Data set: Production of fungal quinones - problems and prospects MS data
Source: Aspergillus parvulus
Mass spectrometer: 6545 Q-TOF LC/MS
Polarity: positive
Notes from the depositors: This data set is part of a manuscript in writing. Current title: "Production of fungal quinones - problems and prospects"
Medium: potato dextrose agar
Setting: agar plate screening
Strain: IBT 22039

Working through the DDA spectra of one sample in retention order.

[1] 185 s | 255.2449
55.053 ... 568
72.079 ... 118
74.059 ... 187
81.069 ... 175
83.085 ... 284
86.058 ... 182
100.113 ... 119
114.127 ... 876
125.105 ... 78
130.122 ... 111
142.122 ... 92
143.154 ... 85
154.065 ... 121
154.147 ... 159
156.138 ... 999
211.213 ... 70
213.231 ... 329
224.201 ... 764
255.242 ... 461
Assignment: Composition C15H31N2O+; not identified further. Estimated probability 0.94.
Annotated peaks: 55.053 C4H7+ | 74.059 C3H8NO+ | 81.069 C6H9+ | 83.085 C6H11+ | 114.127 C7H16N+ | 125.105 C7H13N2+ | 130.122 C7H16NO+ | 142.122 C8H16NO+ | 143.154 C8H19N2+ | 156.138 C9H18NO+ loss of C6H13N | 213.231 C13H29N2+ loss of C2H2O | 255.242 C15H31N2O+ precursor

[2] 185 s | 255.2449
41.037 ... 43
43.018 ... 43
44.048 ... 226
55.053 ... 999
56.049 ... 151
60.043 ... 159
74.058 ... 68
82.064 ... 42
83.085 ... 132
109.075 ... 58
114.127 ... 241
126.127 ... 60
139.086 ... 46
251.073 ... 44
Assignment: C15H31N2O+; most likely C15H30N2O as [M+H]+. No structure assigned. Estimated probability 0.94.
Annotated peaks: 43.018 C2H3O+ | 44.048 C2H6N+ | 55.053 C4H7+ | 56.049 C3H6N+ | 60.043 C2H6NO+ | 82.064 C5H8N+ | 83.085 C6H11+ | 109.075 C6H9N2+ | 114.127 C7H16N+ | 126.127 C8H16N+

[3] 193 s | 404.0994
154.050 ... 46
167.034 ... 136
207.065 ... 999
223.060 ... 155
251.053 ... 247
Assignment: Not annotated.

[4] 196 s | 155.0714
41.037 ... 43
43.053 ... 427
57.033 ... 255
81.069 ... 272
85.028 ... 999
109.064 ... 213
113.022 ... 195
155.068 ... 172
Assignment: Composition C8H11O3+; not identified further. Estimated probability 1.00.
Annotated peaks: 43.053 C3H7+ | 57.033 C3H5O+ loss of C5H6O2 | 81.069 C6H9+ loss of C2H2O3 | 85.028 C4H5O2+ loss of C4H6O | 109.064 C7H9O+ loss of CH2O2 | 113.022 C5H5O3+ loss of C3H6 | 155.068 C8H11O3+ precursor

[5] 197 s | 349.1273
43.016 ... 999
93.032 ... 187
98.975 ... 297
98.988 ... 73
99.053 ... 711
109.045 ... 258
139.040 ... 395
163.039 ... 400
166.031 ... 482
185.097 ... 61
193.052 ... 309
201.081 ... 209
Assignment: No annotation.

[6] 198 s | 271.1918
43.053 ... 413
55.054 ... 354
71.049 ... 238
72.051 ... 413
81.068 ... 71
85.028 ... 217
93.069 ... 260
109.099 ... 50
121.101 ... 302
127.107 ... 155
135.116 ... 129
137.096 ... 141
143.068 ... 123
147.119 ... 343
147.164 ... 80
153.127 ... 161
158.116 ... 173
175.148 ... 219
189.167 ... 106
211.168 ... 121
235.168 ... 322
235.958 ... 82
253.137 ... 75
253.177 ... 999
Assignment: Composition C15H27O4+; not identified further. Estimated probability 0.98.
Annotated peaks: 43.053 C3H7+ | 55.054 C4H7+ | 71.049 C4H7O+ | 85.028 C4H5O2+ | 93.069 C7H9+ | 121.101 C9H13+ | 135.116 C10H15+ | 137.096 C9H13O+ | 153.127 C10H17O+ | 175.148 C13H19+ loss of C2H8O4 | 211.168 C13H23O2+ loss of C2H4O2 | 235.168 C15H23O2+ loss of 2 H2O | 253.177 C15H25O3+ loss of H2O

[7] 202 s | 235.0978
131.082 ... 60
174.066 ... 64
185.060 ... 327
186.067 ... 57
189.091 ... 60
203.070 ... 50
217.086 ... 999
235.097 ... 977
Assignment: Not annotated.

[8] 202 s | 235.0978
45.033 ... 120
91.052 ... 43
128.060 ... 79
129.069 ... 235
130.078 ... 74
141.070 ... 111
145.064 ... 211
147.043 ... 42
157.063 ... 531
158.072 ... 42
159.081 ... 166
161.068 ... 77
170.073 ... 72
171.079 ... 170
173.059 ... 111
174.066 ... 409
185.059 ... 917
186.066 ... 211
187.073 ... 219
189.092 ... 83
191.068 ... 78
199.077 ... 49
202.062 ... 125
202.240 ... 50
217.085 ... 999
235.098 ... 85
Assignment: C13H15O4+; most likely C13H14O4 as [M+H]+. No structure assigned. Estimated probability 0.79.
Annotated peaks: 45.033 C2H5O+ | 129.069 C10H9+ | 141.070 C11H9+ loss of C2H6O4 | 145.064 C10H9O+ loss of C3H6O3 | 147.043 C9H7O2+ loss of C4H8O2 | 157.063 C11H9O+ loss of C2H6O3 | 171.079 C12H11O+ loss of CH2O2 + H2O | 173.059 C11H9O2+ loss of C2H6O2 | 174.066 C11H10O2+• | 185.059 C12H9O2+ loss of CH6O2 | 191.068 C11H11O3+ loss of C2H4O | 202.062 C12H10O3+• | 217.085 C13H13O3+ loss of H2O

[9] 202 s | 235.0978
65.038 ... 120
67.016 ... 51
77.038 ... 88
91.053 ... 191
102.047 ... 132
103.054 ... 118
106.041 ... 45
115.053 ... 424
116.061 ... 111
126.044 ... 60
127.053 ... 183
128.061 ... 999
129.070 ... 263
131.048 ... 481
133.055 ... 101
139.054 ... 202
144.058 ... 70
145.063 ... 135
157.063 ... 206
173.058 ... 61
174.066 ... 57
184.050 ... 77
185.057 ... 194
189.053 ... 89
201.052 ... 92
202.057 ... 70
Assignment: C13H15O4+; most likely C13H14O4 as [M+H]+. No structure assigned. Estimated probability 0.94.
Annotated peaks: 65.038 C5H5+ | 77.038 C6H5+ | 91.053 C7H7+ | 103.054 C8H7+ | 115.053 C9H7+ | 116.061 C9H8+• | 127.053 C10H7+ | 128.061 C10H8+• | 131.048 C9H7O+ | 139.054 C11H7+ loss of C2H8O4 | 145.063 C10H9O+ loss of C3H6O3 | 173.058 C11H9O2+ loss of C2H6O2 | 189.053 C11H9O3+ loss of C2H6O | 201.052 C12H9O3+ loss of CH6O

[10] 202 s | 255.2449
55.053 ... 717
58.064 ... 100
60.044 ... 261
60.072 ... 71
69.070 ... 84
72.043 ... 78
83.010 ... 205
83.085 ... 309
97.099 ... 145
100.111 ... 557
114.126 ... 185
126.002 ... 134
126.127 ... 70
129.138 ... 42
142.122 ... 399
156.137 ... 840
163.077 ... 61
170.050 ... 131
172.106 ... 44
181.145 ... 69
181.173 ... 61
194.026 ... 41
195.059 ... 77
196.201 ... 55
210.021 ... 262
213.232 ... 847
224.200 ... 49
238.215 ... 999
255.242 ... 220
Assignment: C15H31N2O+; most likely C15H30N2O as [M+H]+. No structure assigned. Estimated probability 0.80.
Annotated peaks: 55.053 C4H7+ | 58.064 C3H8N+ | 60.044 C2H6NO+ | 69.070 C5H9+ | 72.043 C3H6NO+ | 83.085 C6H11+ | 100.111 C6H14N+ | 114.126 C7H16N+ | 126.127 C8H16N+ | 129.138 C7H17N2+ | 142.122 C8H16NO+ | 156.137 C9H18NO+ loss of C6H13N | 213.232 C13H29N2+ loss of C2H2O | 224.200 C14H26NO+ loss of CH5N | 238.215 C15H28NO+ loss of NH3 | 255.242 C15H31N2O+ precursor

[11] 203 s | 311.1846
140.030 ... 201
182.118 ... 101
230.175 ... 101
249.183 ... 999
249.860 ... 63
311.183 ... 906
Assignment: Unassigned.

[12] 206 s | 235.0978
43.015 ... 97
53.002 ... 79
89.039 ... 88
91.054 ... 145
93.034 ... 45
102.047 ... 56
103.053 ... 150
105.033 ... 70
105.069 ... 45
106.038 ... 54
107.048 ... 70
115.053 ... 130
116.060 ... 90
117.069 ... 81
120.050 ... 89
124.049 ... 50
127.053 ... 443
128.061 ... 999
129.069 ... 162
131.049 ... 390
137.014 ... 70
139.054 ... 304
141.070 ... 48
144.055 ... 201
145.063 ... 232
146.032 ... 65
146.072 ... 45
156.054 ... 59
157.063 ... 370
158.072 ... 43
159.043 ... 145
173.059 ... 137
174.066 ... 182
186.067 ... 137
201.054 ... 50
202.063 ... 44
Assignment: Composition C13H15O4+; not identified further. Estimated probability 1.00.
Annotated peaks: 53.002 C3HO+ | 89.039 C7H5+ | 91.054 C7H7+ | 103.053 C8H7+ | 105.033 C7H5O+ | 105.069 C8H9+ | 107.048 C7H7O+ | 115.053 C9H7+ | 117.069 C9H9+ | 127.053 C10H7+ | 128.061 C10H8+• | 129.069 C10H9+ | 131.049 C9H7O+ | 139.054 C11H7+ loss of C2H8O4 | 145.063 C10H9O+ loss of C3H6O3 | 157.063 C11H9O+ loss of C2H6O3 | 159.043 C10H7O2+ loss of C3H8O2 | 173.059 C11H9O2+ loss of C2H6O2 | 174.066 C11H10O2+• | 186.067 C12H10O2+•

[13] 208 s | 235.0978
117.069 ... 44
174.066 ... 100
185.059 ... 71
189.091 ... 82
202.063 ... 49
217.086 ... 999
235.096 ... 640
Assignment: Composition C13H15O4+; not identified further. Estimated probability 1.00.
Annotated peaks: 117.069 C9H9+ | 174.066 C11H10O2+• | 185.059 C12H9O2+ loss of CH6O2 | 217.086 C13H13O3+ loss of H2O | 235.096 C13H15O4+ precursor

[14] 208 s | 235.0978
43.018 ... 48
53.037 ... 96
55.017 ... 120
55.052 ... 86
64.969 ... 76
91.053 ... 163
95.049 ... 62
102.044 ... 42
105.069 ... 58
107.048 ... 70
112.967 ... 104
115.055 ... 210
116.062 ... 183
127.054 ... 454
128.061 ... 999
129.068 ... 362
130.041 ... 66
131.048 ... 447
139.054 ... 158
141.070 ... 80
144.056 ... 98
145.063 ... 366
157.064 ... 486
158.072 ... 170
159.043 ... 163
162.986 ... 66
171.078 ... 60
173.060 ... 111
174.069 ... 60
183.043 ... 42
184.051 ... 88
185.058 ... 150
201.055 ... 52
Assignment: Composition C13H15O4+; not identified further. Estimated probability 1.00.
Annotated peaks: 43.018 C2H3O+ | 53.037 C4H5+ | 55.017 C3H3O+ | 91.053 C7H7+ | 95.049 C6H7O+ | 105.069 C8H9+ | 107.048 C7H7O+ | 116.062 C9H8+• | 127.054 C10H7+ | 128.061 C10H8+• | 129.068 C10H9+ | 131.048 C9H7O+ | 139.054 C11H7+ loss of C2H8O4 | 145.063 C10H9O+ loss of C3H6O3 | 157.064 C11H9O+ loss of C2H6O3 | 158.072 C11H10O+• | 159.043 C10H7O2+ loss of C3H8O2 | 171.078 C12H11O+ loss of CH2O2 + H2O | 183.043 C12H7O2+ loss of CH8O2 | 185.058 C12H9O2+ loss of CH6O2

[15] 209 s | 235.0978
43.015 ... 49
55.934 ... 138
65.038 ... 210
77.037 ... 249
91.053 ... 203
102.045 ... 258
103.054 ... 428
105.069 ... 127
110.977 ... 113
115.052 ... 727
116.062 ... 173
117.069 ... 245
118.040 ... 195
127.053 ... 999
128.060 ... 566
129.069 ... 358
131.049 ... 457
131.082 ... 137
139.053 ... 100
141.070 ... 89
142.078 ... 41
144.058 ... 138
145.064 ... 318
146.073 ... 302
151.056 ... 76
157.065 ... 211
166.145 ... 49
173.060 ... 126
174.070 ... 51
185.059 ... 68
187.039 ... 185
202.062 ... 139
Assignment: C13H15O4+; most likely C13H14O4 as [M+H]+. No structure assigned. Estimated probability 0.93.
Annotated peaks: 65.038 C5H5+ | 77.037 C6H5+ | 91.053 C7H7+ | 103.054 C8H7+ | 105.069 C8H9+ | 116.062 C9H8+• | 117.069 C9H9+ | 118.040 C8H6O+• | 127.053 C10H7+ | 128.060 C10H8+• | 129.069 C10H9+ | 131.049 C9H7O+ | 139.053 C11H7+ loss of C2H8O4 | 141.070 C11H9+ loss of C2H6O4 | 145.064 C10H9O+ loss of C3H6O3 | 157.065 C11H9O+ loss of C2H6O3 | 185.059 C12H9O2+ loss of CH6O2

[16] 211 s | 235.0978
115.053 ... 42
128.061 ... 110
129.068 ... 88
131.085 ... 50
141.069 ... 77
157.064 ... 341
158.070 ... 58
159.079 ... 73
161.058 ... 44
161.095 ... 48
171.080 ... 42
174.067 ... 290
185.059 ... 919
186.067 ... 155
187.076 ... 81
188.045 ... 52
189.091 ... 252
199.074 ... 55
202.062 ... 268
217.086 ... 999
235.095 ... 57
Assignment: Composition C13H15O4+; not identified further. Estimated probability 1.00.
Annotated peaks: 115.053 C9H7+ | 128.061 C10H8+• | 129.068 C10H9+ | 131.085 C10H11+ | 141.069 C11H9+ loss of C2H6O4 | 157.064 C11H9O+ loss of C2H6O3 | 159.079 C11H11O+ loss of C2H4O3 | 161.058 C10H9O2+ loss of C3H6O2 | 161.095 C11H13O+ loss of C2H2O3 | 171.080 C12H11O+ loss of CH2O2 + H2O | 174.067 C11H10O2+• | 185.059 C12H9O2+ loss of CH6O2 | 186.067 C12H10O2+• | 189.091 C12H13O2+ loss of CH2O2 | 199.074 C13H11O2+ loss of 2 H2O | 202.062 C12H10O3+• | 217.086 C13H13O3+ loss of H2O | 235.095 C13H15O4+ precursor

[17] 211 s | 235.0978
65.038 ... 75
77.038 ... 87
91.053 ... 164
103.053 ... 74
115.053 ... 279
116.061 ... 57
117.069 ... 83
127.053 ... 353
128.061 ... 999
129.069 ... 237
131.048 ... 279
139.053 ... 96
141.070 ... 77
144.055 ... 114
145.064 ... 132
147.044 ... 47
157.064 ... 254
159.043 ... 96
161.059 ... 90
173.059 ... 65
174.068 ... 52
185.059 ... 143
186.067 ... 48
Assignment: Composition C13H15O4+; not identified further. Estimated probability 1.00.
Annotated peaks: 65.038 C5H5+ | 77.038 C6H5+ | 91.053 C7H7+ | 103.053 C8H7+ | 115.053 C9H7+ | 117.069 C9H9+ | 127.053 C10H7+ | 128.061 C10H8+• | 129.069 C10H9+ | 131.048 C9H7O+ | 139.053 C11H7+ loss of C2H8O4 | 144.055 C10H8O+• | 145.064 C10H9O+ loss of C3H6O3 | 147.044 C9H7O2+ loss of C4H8O2 | 157.064 C11H9O+ loss of C2H6O3 | 159.043 C10H7O2+ loss of C3H8O2 | 161.059 C10H9O2+ loss of C3H6O2 | 173.059 C11H9O2+ loss of C2H6O2 | 185.059 C12H9O2+ loss of CH6O2

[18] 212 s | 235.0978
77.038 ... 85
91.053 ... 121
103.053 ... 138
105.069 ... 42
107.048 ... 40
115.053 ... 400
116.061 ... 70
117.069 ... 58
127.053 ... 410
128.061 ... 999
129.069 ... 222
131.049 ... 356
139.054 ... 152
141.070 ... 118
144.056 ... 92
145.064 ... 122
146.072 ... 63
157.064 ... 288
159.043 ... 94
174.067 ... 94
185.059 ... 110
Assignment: Composition C13H15O4+; not identified further. Estimated probability 1.00.
Annotated peaks: 77.038 C6H5+ | 91.053 C7H7+ | 103.053 C8H7+ | 105.069 C8H9+ | 107.048 C7H7O+ | 115.053 C9H7+ | 117.069 C9H9+ | 127.053 C10H7+ | 128.061 C10H8+• | 129.069 C10H9+ | 131.049 C9H7O+ | 139.054 C11H7+ loss of C2H8O4 | 141.070 C11H9+ loss of C2H6O4 | 145.064 C10H9O+ loss of C3H6O3 | 157.064 C11H9O+ loss of C2H6O3 | 159.043 C10H7O2+ loss of C3H8O2 | 185.059 C12H9O2+ loss of CH6O2
